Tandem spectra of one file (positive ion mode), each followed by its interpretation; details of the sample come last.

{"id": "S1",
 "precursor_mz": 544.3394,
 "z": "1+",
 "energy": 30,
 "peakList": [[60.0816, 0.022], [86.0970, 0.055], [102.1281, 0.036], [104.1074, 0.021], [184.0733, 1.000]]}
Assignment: Lipid: LPC 20:4 (C28H50NO7P, [M+H]+). Elutes at 3.3 min.
Assigned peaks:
- 184.0733 C5H15NO4P+
- 86.0970 C5H12N+

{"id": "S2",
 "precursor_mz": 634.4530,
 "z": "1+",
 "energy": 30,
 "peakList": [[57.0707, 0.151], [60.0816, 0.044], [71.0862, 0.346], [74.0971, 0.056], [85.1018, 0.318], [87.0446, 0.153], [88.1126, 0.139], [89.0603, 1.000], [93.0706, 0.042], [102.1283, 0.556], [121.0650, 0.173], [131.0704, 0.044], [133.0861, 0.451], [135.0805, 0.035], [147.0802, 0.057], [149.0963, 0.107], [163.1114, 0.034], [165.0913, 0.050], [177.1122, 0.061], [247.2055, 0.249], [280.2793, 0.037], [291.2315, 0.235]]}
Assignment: The ion is C33H64NO10+. Confidence 1.00. Elutes at 3.4 min.
Assigned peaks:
- 291.2315 C19H31O2+
- 247.2055 C17H27O+
- 177.1122 C8H17O4+
- 165.0913 C10H13O2+
- 149.0963 C10H13O+
- 147.0802 C10H11O+
- 133.0861 C6H13O3+
- 131.0704 C6H11O3+
- 121.0650 C8H9O+
- 93.0706 C7H9+
- 89.0603 C4H9O2+
- 87.0446 C4H7O2+
- 85.1018 C6H13+
- 71.0862 C5H11+
- 57.0707 C4H9+

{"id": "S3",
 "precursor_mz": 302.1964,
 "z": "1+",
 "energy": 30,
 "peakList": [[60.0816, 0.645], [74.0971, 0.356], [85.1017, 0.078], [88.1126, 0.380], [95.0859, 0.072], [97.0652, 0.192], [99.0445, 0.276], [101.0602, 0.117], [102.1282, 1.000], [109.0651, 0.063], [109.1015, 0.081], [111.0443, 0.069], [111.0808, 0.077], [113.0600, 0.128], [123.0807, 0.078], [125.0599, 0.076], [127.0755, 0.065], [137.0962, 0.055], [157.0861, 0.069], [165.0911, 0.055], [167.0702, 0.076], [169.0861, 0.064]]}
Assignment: The ion is C15H28NO5+. Confidence 0.92. Elutes at 3.4 min.
Assigned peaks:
- 169.0861 C9H13O3+
- 165.0911 C10H13O2+
- 157.0861 C8H13O3+
- 137.0962 C9H13O+
- 127.0755 C7H11O2+
- 125.0599 C7H9O2+
- 123.0807 C8H11O+
- 113.0600 C6H9O2+
- 111.0808 C7H11O+
- 111.0443 C6H7O2+
- 109.1015 C8H13+
- 109.0651 C7H9O+
- 101.0602 C5H9O2+
- 99.0445 C5H7O2+
- 97.0652 C6H9O+
- 95.0859 C7H11+
- 85.1017 C6H13+

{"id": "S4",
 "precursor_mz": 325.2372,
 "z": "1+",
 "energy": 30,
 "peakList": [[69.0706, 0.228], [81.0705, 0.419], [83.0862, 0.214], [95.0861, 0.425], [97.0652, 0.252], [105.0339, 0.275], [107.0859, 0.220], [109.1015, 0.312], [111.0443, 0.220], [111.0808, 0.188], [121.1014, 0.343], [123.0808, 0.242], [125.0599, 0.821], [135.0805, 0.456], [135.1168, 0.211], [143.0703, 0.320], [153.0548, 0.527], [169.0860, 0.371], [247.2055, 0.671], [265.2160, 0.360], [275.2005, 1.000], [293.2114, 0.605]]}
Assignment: C19H33O4+; most likely C19H32O4 as [M+H]+. No structure assigned. Confidence 0.78. Elutes at 3.3 min.
Assigned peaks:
- 293.2114 C18H29O3+ (CH4O lost)
- 275.2005 C18H27O2+ (CH6O2 lost)
- 265.2160 C17H29O2+ (C2H4O2 lost)
- 247.2055 C17H27O+ (C2H6O3 lost)
- 169.0860 C9H13O3+
- 153.0548 C8H9O3+
- 143.0703 C7H11O3+
- 135.1168 C10H15+
- 135.0805 C9H11O+
- 125.0599 C7H9O2+
- 123.0808 C8H11O+
- 121.1014 C9H13+
- 111.0808 C7H11O+
- 111.0443 C6H7O2+
- 109.1015 C8H13+
- 107.0859 C8H11+
- 105.0339 C7H5O+
- 97.0652 C6H9O+
- 95.0861 C7H11+
- 83.0862 C6H11+
- 81.0705 C6H9+
- 69.0706 C5H9+

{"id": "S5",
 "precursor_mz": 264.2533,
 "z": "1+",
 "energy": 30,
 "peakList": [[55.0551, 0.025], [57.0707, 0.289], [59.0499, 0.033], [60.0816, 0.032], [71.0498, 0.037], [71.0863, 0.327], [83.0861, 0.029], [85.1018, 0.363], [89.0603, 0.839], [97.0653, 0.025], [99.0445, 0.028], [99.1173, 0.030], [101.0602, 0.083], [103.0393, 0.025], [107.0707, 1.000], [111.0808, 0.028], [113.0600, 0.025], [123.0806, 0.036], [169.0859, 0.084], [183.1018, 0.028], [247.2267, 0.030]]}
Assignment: C14H34NO3+; most likely C14H30O3 as [M+NH4]+. No structure assigned. Confidence 0.95. Elutes at 3.4 min.
Assigned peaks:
- 107.0707 C4H11O3+
- 101.0602 C5H9O2+
- 85.1018 C6H13+
- 71.0863 C5H11+
- 57.0707 C4H9+
Ranked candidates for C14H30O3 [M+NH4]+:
- 2-(2-decoxyethoxy)ethanol, CCCCCCCCCCOCCOCCO: 24%
- 2-[2-(8-methylnonoxy)ethoxy]ethanol, CC(C)CCCCCCCOCCOCCO: 8%
- 2-[2-(7-methylnonoxy)ethoxy]ethanol, CCC(C)CCCCCCOCCOCCO: 4%
- none of these: 64%

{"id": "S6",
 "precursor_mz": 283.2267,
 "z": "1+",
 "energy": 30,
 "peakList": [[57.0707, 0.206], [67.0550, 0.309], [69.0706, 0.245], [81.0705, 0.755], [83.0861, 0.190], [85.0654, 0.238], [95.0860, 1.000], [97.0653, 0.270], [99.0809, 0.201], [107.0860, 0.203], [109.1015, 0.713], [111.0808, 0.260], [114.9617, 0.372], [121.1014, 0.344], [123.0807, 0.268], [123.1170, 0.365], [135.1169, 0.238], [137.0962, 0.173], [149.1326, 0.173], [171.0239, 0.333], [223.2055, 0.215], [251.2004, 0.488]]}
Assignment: The ion is C17H31O3+. Confidence 0.99. Elutes at 3.3 min.
Assigned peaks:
- 251.2004 C16H27O2+ (CH4O lost)
- 223.2055 C15H27O+ (C2H4O2 lost)
- 149.1326 C11H17+
- 137.0962 C9H13O+
- 135.1169 C10H15+
- 123.1170 C9H15+
- 123.0807 C8H11O+
- 121.1014 C9H13+
- 111.0808 C7H11O+
- 109.1015 C8H13+
- 107.0860 C8H11+
- 99.0809 C6H11O+
- 97.0653 C6H9O+
- 95.0860 C7H11+
- 85.0654 C5H9O+
- 83.0861 C6H11+
- 81.0705 C6H9+
- 69.0706 C5H9+
- 67.0550 C5H7+
- 57.0707 C4H9+

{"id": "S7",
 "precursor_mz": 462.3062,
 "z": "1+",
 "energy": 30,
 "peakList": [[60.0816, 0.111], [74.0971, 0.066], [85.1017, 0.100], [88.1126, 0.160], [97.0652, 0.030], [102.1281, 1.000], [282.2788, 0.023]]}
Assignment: Level 4: C23H44NO8+. Elutes at 3.3 min.
Assigned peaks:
- 85.1017 C6H13+

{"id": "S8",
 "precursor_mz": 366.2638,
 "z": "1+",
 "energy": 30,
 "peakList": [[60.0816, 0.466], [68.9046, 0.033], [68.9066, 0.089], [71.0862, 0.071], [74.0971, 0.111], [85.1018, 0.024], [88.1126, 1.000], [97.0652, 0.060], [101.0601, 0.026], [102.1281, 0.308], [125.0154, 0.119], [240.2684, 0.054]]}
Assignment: The ion is C21H36NO4+. This ion alone may not settle the call. Confidence 0.94. Elutes at 3.4 min.
Assigned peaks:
- 102.1281 C6H16N+
- 97.0652 C6H9O+
- 88.1126 C5H14N+
- 74.0971 C4H12N+
- 71.0862 C5H11+
- 60.0816 C3H10N+

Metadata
Source: Homo sapiens
Mass spectrometer: Thermo Q Exactive Orbitrap
Study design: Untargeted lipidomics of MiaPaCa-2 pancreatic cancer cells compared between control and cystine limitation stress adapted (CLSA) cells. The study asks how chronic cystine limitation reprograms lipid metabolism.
Sample metadata: strain: MiaPaCa-2; material: pancreatic cancer cells; extract: methanol/MTBE/water lipid extraction (upper MTBE phase); chromatography: Reversed phase; Cadenza CD-C18 HPLC column (3.0 μm) 2.0 mm i.d. x 150 mm length (Imtakt, CD025)
Dataset: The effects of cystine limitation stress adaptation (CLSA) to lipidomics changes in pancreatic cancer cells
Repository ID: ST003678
